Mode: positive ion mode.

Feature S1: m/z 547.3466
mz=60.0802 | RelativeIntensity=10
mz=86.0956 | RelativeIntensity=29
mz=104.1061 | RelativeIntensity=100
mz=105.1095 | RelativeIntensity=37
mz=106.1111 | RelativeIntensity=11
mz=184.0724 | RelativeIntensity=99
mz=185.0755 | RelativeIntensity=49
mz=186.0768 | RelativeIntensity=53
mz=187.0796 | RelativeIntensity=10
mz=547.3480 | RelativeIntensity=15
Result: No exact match. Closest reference: LPC 20:3 ([M+H]+ 546.3554), shifted by +0.9952 (+N -CH). That gives C27H51N2O7P ([M+H]+). The scaffold is a hypothesis. tR 13.0 min.
Assigned peaks: 60.0802 C3H10N+; 86.0956 C5H12N+; 104.1061 C5H14NO+; 184.0724 C5H15NO4P+; 547.3480 precursor

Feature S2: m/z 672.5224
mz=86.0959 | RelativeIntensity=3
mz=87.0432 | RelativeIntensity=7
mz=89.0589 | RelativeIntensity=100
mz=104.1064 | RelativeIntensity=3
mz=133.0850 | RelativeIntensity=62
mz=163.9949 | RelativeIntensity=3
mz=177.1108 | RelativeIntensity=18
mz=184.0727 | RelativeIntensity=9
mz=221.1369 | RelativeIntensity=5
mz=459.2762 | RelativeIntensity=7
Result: C34H74NO11+; most likely C34H70O11 as [M+NH4]+. No structure assigned. Class: Organooxygen compounds. tR 13.7 min.
Ranked candidates for C34H70O11 [M+NH4]+: 28% CCCCCCCCCCCCCCOCCOCCOCCOCCOCCOCCOCCOCCOCCOCCO; 5% CCCCCCCCCCCCC(C)OCCOCCOCCOCCOCCOCCOCCOCCOCCOCCO (in silico); 67% none of these
Assigned peaks: 87.0432 C4H7O2+; 89.0589 C4H9O2+; 133.0850 C6H13O3+; 177.1108 C8H17O4+; 221.1369 C10H21O5+; 459.2762 C20H43O11+

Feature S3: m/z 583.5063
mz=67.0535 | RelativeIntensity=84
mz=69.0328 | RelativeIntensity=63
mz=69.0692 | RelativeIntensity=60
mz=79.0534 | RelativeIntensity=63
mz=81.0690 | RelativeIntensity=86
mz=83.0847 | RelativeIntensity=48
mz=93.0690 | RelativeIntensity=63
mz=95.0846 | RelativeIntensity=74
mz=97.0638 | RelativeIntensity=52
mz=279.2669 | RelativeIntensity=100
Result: Ion formula probably C39H67O3+. This ion alone may not settle the call. tR 13.9 min.
Assigned peaks: 67.0535 C5H7+; 69.0328 C4H5O+; 69.0692 C5H9+; 79.0534 C6H7+; 81.0690 C6H9+; 83.0847 C6H11+; 93.0690 C7H9+; 95.0846 C7H11+; 97.0638 C6H9O+; 279.2669 C19H35O+

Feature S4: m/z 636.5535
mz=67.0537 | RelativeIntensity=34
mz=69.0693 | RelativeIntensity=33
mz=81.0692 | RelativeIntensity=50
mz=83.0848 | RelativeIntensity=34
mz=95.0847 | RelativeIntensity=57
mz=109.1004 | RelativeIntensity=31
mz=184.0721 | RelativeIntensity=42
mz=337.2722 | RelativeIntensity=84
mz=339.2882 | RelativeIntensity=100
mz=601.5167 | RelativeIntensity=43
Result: [M+NH4]+ of DG 18:1_18:2, C39H70O5 (rule-based lipid annotation). Chain lengths come from the fragments; sn-positions and double-bond positions are open. tR 13.5 min.
Assigned peaks: 67.0537 C5H7+; 69.0693 C5H9+; 81.0692 C6H9+; 83.0848 C6H11+; 95.0847 C7H11+; 109.1004 C8H13+; 337.2722 C21H37O3+

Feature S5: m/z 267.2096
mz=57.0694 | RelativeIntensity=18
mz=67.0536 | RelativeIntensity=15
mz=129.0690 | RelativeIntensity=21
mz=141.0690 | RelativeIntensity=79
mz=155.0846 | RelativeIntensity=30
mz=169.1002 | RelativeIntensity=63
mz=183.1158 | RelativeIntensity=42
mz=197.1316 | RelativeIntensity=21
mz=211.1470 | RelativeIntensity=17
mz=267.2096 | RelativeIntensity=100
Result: The ion is C20H27+. tR 12.9 min.
Assigned peaks: 57.0694 C4H9+; 67.0536 C5H7+; 129.0690 C10H9+ (loss of C10H18); 141.0690 C11H9+ (loss of C9H18); 155.0846 C12H11+ (loss of C8H16); 169.1002 C13H13+ (loss of C7H14); 183.1158 C14H15+ (loss of C6H12); 197.1316 C15H17+ (loss of C5H10); 211.1470 C16H19+ (loss of C4H8); 267.2096 precursor

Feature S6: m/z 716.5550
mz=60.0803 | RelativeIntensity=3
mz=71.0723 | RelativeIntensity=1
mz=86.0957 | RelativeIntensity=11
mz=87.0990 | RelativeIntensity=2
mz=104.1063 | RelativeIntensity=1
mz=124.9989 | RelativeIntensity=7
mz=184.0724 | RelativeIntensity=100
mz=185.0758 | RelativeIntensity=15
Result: ether phosphatidylcholine; PC O-32:2; C40H78NO7P; [M+H]+. Only the total of carbons and double bonds is known. tR 13.5 min.
Assigned peaks: 86.0957 C5H12N+; 124.9989 C2H6O4P+; 184.0724 C5H15NO4P+

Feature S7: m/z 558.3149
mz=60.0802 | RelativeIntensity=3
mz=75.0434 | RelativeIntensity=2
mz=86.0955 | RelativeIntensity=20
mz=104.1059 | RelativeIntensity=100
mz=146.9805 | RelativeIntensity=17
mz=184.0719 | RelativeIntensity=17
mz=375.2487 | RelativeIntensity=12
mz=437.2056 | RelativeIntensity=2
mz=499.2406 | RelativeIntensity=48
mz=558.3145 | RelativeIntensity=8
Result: C26H50NNaO8P+; most likely C26H50NO8P as [M+Na]+. No structure assigned. Class: Glycerophospholipids. tR 12.6 min.
Assigned peaks: 86.0955 C5H12N+; 104.1059 C5H14NO+; 146.9805 C2H5NaO4P+; 375.2487 C21H36NaO4+ (loss of C5H14NO4P); 499.2406 C23H41NaO8P+ (loss of C3H9N); 558.3145 precursor

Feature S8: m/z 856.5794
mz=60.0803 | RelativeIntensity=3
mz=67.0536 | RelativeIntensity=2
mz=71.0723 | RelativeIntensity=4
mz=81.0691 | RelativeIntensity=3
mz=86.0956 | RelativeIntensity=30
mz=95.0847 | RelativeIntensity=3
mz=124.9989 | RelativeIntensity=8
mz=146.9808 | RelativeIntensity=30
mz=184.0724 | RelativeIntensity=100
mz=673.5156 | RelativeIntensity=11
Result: [M+H]+ of PC 42:9, C50H82NO8P. tR 13.5 min.
Assigned peaks: 86.0956 C5H12N+; 124.9989 C2H6O4P+; 184.0724 C5H15NO4P+; 673.5156 C45H69O4+ (loss of C5H14NO4P)

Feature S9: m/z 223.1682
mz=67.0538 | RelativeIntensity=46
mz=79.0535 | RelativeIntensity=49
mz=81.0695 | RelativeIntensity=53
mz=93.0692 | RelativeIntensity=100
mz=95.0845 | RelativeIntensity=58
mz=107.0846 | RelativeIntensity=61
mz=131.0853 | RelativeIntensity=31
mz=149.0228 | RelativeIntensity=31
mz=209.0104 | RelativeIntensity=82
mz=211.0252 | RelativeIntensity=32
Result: The ion is C14H23O2+. tR 13.9 min.
Assigned peaks: 67.0538 C5H7+ (loss of C9H16O2); 79.0535 C6H7+ (loss of C8H16O2); 81.0695 C6H9+ (loss of C8H14O2); 93.0692 C7H9+ (loss of C7H14O2); 95.0845 C7H11+ (loss of C7H12O2); 107.0846 C8H11+ (loss of C6H12O2)

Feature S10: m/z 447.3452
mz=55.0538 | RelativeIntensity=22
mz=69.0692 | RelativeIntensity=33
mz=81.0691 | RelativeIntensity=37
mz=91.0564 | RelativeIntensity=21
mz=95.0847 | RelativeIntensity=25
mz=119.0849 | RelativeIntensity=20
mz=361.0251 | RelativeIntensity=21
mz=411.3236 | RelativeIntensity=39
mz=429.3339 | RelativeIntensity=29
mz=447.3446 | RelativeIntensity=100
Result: The ion is C28H47O4+. tR 13.8 min.
Assigned peaks: 55.0538 C4H7+; 69.0692 C5H9+; 81.0691 C6H9+; 95.0847 C7H11+; 119.0849 C9H11+; 411.3236 C28H43O2+ (loss of 2 H2O); 429.3339 C28H45O3+ (loss of H2O); 447.3446 precursor

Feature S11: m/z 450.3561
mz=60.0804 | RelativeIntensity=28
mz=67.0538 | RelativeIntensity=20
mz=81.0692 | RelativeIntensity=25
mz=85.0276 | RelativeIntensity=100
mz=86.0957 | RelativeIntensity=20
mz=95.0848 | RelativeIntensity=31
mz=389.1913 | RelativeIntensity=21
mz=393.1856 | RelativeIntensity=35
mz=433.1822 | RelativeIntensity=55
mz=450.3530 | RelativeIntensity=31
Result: The ion is C27H48NO4+. Class: Fatty Acyls. tR 12.5 min.
Assigned peaks: 60.0804 C3H10N+; 67.0538 C5H7+; 81.0692 C6H9+; 85.0276 C4H5O2+; 86.0957 C5H12N+; 95.0848 C7H11+; 450.3530 precursor

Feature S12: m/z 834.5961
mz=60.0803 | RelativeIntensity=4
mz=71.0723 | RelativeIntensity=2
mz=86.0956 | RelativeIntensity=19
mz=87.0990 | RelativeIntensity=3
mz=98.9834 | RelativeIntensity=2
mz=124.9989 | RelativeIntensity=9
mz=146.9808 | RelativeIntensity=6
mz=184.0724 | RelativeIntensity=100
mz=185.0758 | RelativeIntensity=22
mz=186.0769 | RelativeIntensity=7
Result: [M+H]+ of PC 40:6, C48H84NO8P. tR 13.5 min.
Assigned peaks: 86.0956 C5H12N+; 124.9989 C2H6O4P+; 184.0724 C5H15NO4P+

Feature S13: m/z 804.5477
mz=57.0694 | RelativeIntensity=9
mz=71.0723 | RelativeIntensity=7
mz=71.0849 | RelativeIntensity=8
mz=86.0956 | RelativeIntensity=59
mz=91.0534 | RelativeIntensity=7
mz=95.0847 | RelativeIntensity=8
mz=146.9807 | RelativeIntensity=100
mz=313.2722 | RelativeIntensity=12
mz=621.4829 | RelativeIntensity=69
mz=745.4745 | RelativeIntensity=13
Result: C44H80NNaO8P+; most likely C44H80NO8P as [M+Na]+. No structure assigned. Class: Glycerophospholipids. tR 12.5 min.
Assigned peaks: 57.0694 C4H9+; 71.0849 C5H11+; 86.0956 C5H12N+; 91.0534 C7H7+; 95.0847 C7H11+; 146.9807 C2H5NaO4P+; 313.2722 C19H37O3+; 621.4829 C41H65O4+ (loss of C3H15NNaO4P); 745.4745 C41H71NaO8P+ (loss of C3H9N)

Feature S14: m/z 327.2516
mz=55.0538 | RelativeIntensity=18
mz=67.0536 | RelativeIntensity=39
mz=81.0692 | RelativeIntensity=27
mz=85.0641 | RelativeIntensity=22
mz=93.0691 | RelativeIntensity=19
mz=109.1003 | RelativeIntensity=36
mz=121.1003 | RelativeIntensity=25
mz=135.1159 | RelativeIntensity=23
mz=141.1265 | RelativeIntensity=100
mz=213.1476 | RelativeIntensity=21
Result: The ion is C19H35O4+. tR 12.8 min.
Assigned peaks: 55.0538 C4H7+; 67.0536 C5H7+; 81.0692 C6H9+; 85.0641 C5H9O+; 93.0691 C7H9+; 109.1003 C8H13+; 121.1003 C9H13+; 135.1159 C10H15+ (loss of C9H20O4); 141.1265 C9H17O+ (loss of C10H18O3); 213.1476 C12H21O3+ (loss of C7H14O)

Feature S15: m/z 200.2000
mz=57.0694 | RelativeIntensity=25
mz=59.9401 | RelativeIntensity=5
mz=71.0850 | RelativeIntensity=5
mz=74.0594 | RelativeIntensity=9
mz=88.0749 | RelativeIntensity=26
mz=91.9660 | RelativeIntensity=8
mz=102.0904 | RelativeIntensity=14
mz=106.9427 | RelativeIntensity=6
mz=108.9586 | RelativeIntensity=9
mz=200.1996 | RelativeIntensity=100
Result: C12H26NO+; most likely C12H25NO as [M+H]+. No structure assigned. tR 12.9 min.
Ranked candidates for C12H25NO [M+H]+: 32% Dodecanamide, CCCCCCCCCCCC(N)=O; 68% none of these
Assigned peaks: 57.0694 C4H9+ (loss of C8H17NO); 71.0850 C5H11+ (loss of C7H15NO); 74.0594 C3H8NO+ (loss of C9H18); 88.0749 C4H10NO+ (loss of C8H16); 102.0904 C5H12NO+ (loss of C7H14); 200.1996 precursor

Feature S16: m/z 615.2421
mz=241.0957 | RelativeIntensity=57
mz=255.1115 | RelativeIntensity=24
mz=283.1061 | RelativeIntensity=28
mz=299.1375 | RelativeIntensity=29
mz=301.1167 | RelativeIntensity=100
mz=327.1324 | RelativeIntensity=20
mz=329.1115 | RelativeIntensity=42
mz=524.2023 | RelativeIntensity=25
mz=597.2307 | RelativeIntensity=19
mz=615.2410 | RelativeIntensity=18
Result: C33H35N4O8+; most likely C33H34N4O8 as [M+H]+. No structure assigned. Class: Tetrapyrroles and derivatives. tR 12.6 min.
Assigned peaks: 241.0957 C14H13N2O2+; 255.1115 C15H15N2O2+; 283.1061 C16H15N2O3+; 299.1375 C17H19N2O3+; 301.1167 C16H17N2O4+; 327.1324 C18H19N2O4+; 329.1115 C17H17N2O5+; 524.2023 C32H30NO6+ (loss of CH5N3O2); 597.2307 C33H33N4O7+ (loss of H2O); 615.2410 precursor

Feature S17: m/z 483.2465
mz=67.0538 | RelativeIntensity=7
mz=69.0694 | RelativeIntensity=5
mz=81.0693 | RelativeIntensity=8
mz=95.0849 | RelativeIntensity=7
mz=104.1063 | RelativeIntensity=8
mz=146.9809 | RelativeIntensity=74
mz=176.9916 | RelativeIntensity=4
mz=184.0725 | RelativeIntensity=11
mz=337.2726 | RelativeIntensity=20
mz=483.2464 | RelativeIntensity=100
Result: The ion is C23H41NaO7P+. This ion alone may not settle the call. tR 13.1 min.
Assigned peaks: 67.0538 C5H7+; 69.0694 C5H9+; 81.0693 C6H9+; 95.0849 C7H11+; 146.9809 C2H5NaO4P+; 176.9916 C3H7NaO5P+; 184.0725 C9H12O4+•; 483.2464 precursor

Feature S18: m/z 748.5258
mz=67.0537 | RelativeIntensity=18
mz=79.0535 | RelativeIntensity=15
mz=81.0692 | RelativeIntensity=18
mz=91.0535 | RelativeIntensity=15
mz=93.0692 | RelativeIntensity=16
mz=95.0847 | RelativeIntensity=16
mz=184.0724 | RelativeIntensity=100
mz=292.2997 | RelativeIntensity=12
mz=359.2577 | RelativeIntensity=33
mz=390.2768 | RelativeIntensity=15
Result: The ion is C43H75NO7P+. Class: Glycerophospholipids. tR 12.8 min.
Assigned peaks: 67.0537 C5H7+; 79.0535 C6H7+; 81.0692 C6H9+; 91.0535 C7H7+; 93.0692 C7H9+; 95.0847 C7H11+; 184.0724 C5H15NO4P+; 359.2577 C26H33N+•; 390.2768 C27H36NO+

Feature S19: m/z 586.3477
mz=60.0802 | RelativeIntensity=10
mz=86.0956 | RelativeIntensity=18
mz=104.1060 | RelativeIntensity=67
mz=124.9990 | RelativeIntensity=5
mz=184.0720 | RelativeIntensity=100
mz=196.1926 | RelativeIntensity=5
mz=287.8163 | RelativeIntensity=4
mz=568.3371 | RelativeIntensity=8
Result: [M+H]+ of PC 22:4, C30H52NO8P. tR 12.7 min.
Assigned peaks: 60.0802 C3H10N+; 86.0956 C5H12N+; 104.1060 C5H14NO+; 124.9990 C2H6O4P+; 184.0720 C5H15NO4P+; 568.3371 C30H51NO7P+ (loss of H2O)

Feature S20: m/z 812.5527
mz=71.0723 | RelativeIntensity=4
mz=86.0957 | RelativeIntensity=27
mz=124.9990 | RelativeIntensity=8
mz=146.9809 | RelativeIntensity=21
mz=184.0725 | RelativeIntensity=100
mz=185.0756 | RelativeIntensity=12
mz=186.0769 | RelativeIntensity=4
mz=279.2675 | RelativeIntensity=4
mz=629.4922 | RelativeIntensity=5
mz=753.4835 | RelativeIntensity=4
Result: The ion is C46H80NNaO7P+. Class: Glycerophospholipids. tR 13.4 min.
Assigned peaks: 86.0957 C5H12N+; 146.9809 C2H5NaO4P+

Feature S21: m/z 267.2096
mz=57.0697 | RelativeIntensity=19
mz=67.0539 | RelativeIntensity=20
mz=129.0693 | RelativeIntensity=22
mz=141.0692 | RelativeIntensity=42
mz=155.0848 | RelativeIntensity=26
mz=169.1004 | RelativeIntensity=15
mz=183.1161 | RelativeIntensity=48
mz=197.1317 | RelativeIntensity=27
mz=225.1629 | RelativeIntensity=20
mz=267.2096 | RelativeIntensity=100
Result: The ion is C20H27+. tR 13.4 min.
Ranked candidates for C20H28O [M+H-H2O]+: 11% Dehydroabietal, CC(C)c1ccc2c(c1)CCC1C(C)(C=O)CCCC21C; 89% none of these
Assigned peaks: 57.0697 C4H9+; 67.0539 C5H7+; 129.0693 C10H9+ (loss of C10H18); 141.0692 C11H9+ (loss of C9H18); 155.0848 C12H11+ (loss of C8H16); 169.1004 C13H13+ (loss of C7H14); 183.1161 C14H15+ (loss of C6H12); 197.1317 C15H17+ (loss of C5H10); 225.1629 C17H21+ (loss of C3H6); 267.2096 precursor

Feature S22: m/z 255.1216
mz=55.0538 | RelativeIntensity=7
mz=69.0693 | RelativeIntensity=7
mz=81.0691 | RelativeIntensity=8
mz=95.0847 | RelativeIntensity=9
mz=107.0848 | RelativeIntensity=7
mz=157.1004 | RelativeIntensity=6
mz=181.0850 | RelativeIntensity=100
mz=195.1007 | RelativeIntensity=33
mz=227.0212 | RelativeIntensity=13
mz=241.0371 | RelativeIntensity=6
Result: The ion is C13H19O5+. tR 12.5 min.
Assigned peaks: 55.0538 C4H7+; 69.0693 C5H9+ (loss of C8H10O5); 81.0691 C6H9+ (loss of C7H10O5); 95.0847 C7H11+ (loss of C6H8O5); 107.0848 C8H11+ (loss of C5H8O5); 157.1004 C12H13+ (loss of CH6O5); 181.0850 C10H13O3+ (loss of C3H6O2); 195.1007 C11H15O3+ (loss of C2H4O2)

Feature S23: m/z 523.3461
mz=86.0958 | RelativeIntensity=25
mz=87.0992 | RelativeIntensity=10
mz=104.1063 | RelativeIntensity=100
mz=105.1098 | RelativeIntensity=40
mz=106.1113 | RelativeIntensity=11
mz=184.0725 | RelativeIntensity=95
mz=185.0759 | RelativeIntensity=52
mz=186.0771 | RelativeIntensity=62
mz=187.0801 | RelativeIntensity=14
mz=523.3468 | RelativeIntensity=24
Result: Level 4: C25H51N2O7P | [M+H]+. tR 13.1 min.
Assigned peaks: 86.0958 C5H12N+; 104.1063 C5H14NO+; 184.0725 C5H15NO4P+; 186.0771 C11H10N2O+•; 523.3468 precursor

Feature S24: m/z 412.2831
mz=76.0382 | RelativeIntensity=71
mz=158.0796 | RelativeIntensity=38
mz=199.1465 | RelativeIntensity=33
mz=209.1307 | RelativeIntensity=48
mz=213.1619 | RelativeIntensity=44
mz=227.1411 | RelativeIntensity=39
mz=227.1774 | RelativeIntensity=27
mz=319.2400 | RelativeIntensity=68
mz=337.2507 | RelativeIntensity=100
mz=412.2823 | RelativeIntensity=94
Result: The ion is C26H38NO3+. Class: Steroids and steroid derivatives. tR 12.6 min.
Assigned peaks: 76.0382 C2H6NO2+; 158.0796 C7H12NO3+; 199.1465 C15H19+; 209.1307 C16H17+; 213.1619 C16H21+ (loss of C10H17NO3); 227.1411 C16H19O+ (loss of C10H19NO2); 227.1774 C17H23+ (loss of C9H15NO3); 319.2400 C24H31+ (loss of C2H7NO3); 337.2507 C24H33O+ (loss of C2H5NO2); 412.2823 precursor

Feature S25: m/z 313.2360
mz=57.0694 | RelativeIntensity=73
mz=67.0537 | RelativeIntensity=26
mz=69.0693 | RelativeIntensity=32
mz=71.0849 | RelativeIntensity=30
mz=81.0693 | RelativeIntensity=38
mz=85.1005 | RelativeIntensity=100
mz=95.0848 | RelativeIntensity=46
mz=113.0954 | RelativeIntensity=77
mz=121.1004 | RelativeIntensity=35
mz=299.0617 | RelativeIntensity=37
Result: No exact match. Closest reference: 8-hydroxy-8-(3-octyloxiran-2-yl)octanoic acid, CCCCCCCCC1OC1C(O)CCCCCCC(=O)O ([M+H-H2O]+ 297.2424), shifted by +15.9949 (+O). That gives C18H33O4+. The formula is firmer than the structure. tR 12.6 min.
Assigned peaks: 57.0694 C4H9+; 67.0537 C5H7+; 69.0693 C5H9+; 71.0849 C5H11+; 81.0693 C6H9+; 85.1005 C6H13+; 95.0848 C7H11+; 113.0954 C7H13O+; 121.1004 C9H13+ (loss of C9H20O4)

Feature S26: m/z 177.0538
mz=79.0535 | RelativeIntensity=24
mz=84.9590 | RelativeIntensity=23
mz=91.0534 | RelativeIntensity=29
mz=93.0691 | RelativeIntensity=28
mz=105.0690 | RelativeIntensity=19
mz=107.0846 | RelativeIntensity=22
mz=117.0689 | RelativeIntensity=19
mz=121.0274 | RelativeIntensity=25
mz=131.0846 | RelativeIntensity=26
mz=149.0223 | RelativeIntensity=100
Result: The ion is C10H9O3+. Possibly formed in the source. tR 12.5 min.
Assigned peaks: 79.0535 C6H7+ (loss of C4H2O3); 91.0534 C7H7+ (loss of C3H2O3); 93.0691 C7H9+ (loss of C3O3); 105.0690 C8H9+ (loss of C2O3); 121.0274 C7H5O2+ (loss of C3H4O); 149.0223 C8H5O3+ (loss of C2H4)

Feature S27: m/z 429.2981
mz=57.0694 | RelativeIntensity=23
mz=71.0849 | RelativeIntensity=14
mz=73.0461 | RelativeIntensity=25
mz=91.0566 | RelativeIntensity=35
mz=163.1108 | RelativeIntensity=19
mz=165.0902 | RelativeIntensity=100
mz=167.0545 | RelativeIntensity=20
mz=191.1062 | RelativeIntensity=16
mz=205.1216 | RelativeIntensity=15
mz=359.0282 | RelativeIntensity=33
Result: The ion is C27H41O4+. tR 13.0 min.
Assigned peaks: 57.0694 C4H9+; 71.0849 C5H11+; 163.1108 C11H15O+; 165.0902 C10H13O2+; 191.1062 C12H15O2+; 205.1216 C13H17O2+

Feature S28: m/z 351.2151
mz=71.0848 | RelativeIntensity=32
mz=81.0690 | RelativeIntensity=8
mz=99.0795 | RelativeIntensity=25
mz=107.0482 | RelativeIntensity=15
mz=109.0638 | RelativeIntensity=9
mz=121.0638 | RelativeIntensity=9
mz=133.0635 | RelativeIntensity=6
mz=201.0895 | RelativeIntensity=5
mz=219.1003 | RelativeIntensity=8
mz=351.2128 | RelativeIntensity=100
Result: The ion is C20H31O5+. tR 12.5 min.
Assigned peaks: 71.0848 C5H11+; 81.0690 C6H9+; 99.0795 C6H11O+; 107.0482 C7H7O+; 109.0638 C7H9O+; 121.0638 C8H9O+; 133.0635 C9H9O+; 219.1003 C13H15O3+ (loss of C7H16O2); 351.2128 precursor

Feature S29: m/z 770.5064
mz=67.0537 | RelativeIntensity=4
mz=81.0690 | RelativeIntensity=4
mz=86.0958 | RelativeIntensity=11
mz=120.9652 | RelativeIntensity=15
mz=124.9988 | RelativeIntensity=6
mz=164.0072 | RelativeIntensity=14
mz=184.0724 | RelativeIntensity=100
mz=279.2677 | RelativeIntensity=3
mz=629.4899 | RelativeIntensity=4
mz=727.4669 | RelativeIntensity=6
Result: The ion is C43H74NNaO7P+. Class: Glycerophospholipids. This ion alone may not settle the call. tR 13.6 min.
Assigned peaks: 81.0690 C6H9+; 86.0958 C5H12N+; 164.0072 C2H8NNaO4P+

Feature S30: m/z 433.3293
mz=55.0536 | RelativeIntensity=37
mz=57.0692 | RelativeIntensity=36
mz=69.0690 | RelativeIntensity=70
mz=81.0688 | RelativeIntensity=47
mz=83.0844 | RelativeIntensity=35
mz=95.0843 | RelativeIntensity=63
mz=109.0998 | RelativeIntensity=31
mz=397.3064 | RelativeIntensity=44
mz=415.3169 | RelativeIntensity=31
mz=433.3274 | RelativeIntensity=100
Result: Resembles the [M+H-H2O]+ spectrum of cholestan-6-oxo-3,5-diol (LMST01010126) (CC(C)CCCC(C)C1CCC2C3CC(=O)C4(O)CC(O)CCC4(C)C3CCC12C, m/z 401.3414); the precursor differs by +O2. That gives C27H45O4+. The scaffold is a hypothesis. tR 13.4 min.
Assigned peaks: 55.0536 C4H7+; 57.0692 C4H9+; 69.0690 C5H9+; 81.0688 C6H9+; 83.0844 C6H11+; 95.0843 C7H11+; 109.0998 C8H13+; 397.3064 C27H41O2+ (loss of 2 H2O); 415.3169 C27H43O3+ (loss of H2O); 433.3274 precursor

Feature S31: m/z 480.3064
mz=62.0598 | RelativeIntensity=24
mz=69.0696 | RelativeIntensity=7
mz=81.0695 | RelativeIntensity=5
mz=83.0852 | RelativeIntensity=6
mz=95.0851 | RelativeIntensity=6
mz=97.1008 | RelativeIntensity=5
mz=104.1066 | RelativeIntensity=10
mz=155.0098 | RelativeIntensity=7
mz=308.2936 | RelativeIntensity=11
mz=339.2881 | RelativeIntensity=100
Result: lysophosphatidylethanolamine; LPE 18:1; C23H46NO7P; [M+H]+. tR 13.3 min.
Assigned peaks: 62.0598 C2H8NO+; 69.0696 C5H9+; 81.0695 C6H9+; 83.0852 C6H11+; 95.0851 C7H11+; 97.1008 C7H13+; 155.0098 C3H8O5P+

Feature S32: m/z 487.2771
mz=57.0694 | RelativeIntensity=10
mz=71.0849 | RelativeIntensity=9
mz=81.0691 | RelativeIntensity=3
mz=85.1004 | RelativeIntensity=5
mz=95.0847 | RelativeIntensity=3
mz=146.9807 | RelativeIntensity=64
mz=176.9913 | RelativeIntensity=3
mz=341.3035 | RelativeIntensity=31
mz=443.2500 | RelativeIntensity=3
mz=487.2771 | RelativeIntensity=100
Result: The ion is C23H45NaO7P+. Class: Glycerophospholipids. Possibly formed in the source. tR 13.6 min.
Assigned peaks: 57.0694 C4H9+; 71.0849 C5H11+; 81.0691 C6H9+; 85.1004 C6H13+; 95.0847 C7H11+; 146.9807 C2H5NaO4P+; 176.9913 C3H7NaO5P+; 341.3035 C21H41O3+ (loss of C2H4NaO4P); 443.2500 C21H41NaO6P+ (loss of C2H4O); 487.2771 precursor

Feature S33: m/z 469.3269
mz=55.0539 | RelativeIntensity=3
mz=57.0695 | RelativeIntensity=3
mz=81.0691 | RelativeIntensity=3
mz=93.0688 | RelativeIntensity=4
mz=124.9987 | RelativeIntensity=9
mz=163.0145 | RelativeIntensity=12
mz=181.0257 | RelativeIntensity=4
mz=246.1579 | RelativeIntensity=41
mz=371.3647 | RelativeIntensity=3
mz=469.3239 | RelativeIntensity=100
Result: The ion is C28H46NaO4+. This ion alone may not settle the call. tR 13.8 min.
Assigned peaks: 55.0539 C4H7+; 57.0695 C4H9+; 81.0691 C6H9+; 93.0688 C7H9+; 469.3239 precursor

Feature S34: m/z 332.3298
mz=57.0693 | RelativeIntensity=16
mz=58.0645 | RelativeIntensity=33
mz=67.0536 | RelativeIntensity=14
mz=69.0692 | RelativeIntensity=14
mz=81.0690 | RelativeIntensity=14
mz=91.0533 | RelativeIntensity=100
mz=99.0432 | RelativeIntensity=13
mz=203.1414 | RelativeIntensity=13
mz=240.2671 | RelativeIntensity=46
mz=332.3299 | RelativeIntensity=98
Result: [M]+ of C23H42N: Benzyl-dimethyl-tetradecylammonium, CCCCCCCCCCCCCC[N+](C)(C)Cc1ccccc1, or an isomer much like it. Class: Benzene and substituted derivatives. tR 12.4 min.
Ranked candidates for C23H42N [M]+: 91% Benzyl-dimethyl-tetradecylammonium, CCCCCCCCCCCCCC[N+](C)(C)Cc1ccccc1; 9% none of these
Assigned peaks: 57.0693 C4H9+; 58.0645 C3H8N+; 67.0536 C5H7+; 69.0692 C5H9+; 81.0690 C6H9+; 91.0533 C7H7+; 240.2671 C16H34N+ (loss of C7H8); 332.3299 precursor

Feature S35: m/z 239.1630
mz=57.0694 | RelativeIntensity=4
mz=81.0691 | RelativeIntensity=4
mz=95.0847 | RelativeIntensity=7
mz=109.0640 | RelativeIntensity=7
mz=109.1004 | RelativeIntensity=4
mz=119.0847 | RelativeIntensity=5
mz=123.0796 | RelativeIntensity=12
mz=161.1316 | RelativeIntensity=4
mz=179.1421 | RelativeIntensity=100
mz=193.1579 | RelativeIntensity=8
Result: C14H23O3+; most likely C14H22O3 as [M+H]+. No structure assigned. tR 12.9 min.
Ranked candidates for C14H22O3 [M+H]+: 30% 3,4-Dimethyl-5-pentyl-2-furanpropanoic acid, CCCCCc1oc(CCC(=O)O)c(C)c1C; 5% 2-(4-ethyl-2-oxo-3-pentylcyclopent-3-en-1-yl)acetic acid, CCCCCC1=C(CC)CC(CC(=O)O)C1=O; 65% none of these
Assigned peaks: 95.0847 C7H11+ (loss of C7H12O3); 109.0640 C7H9O+ (loss of C7H14O2); 119.0847 C9H11+ (loss of C5H12O3); 123.0796 C8H11O+ (loss of C6H12O2); 179.1421 C12H19O+ (loss of C2H4O2); 193.1579 C13H21O+ (loss of CH2O2)

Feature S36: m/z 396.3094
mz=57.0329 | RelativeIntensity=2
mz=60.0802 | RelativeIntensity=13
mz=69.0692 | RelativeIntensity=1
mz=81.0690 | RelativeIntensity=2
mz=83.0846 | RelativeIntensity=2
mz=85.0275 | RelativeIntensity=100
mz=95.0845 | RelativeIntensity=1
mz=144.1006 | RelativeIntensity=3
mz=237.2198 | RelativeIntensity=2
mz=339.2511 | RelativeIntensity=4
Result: The ion is C23H42NO4+. Class: Fatty Acyls. tR 12.4 min.
Assigned peaks: 60.0802 C3H10N+; 85.0275 C4H5O2+

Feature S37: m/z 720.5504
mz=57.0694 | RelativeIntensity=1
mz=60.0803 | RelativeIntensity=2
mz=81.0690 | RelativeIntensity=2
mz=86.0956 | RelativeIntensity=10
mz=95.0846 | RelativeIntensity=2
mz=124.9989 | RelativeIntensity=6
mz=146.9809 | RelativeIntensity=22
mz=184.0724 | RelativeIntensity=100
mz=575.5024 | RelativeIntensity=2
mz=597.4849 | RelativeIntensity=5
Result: The ion is C39H79NO8P+. Class: Glycerophospholipids. tR 12.7 min.
Assigned peaks: 86.0956 C5H12N+; 124.9989 C2H6O4P+; 184.0724 C5H15NO4P+

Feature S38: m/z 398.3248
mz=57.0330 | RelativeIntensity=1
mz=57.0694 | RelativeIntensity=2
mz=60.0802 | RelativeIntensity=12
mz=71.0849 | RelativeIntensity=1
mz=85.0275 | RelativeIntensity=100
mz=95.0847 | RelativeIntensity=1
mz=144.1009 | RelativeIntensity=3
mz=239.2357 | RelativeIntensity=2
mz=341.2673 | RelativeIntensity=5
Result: The ion is C23H44NO4+. Class: Fatty Acyls. tR 12.4 min.
Assigned peaks: 60.0802 C3H10N+; 85.0275 C4H5O2+

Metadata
Sample origin: Homo sapiens
Acquired on: Orbitrap Fusion Lumos
Sample: group: suite 3 material A; extract: cold ethanol protein precipitation; method: C18 HSS T3, positive mode; material: plasma (NIST RM 8231 suite)
Project: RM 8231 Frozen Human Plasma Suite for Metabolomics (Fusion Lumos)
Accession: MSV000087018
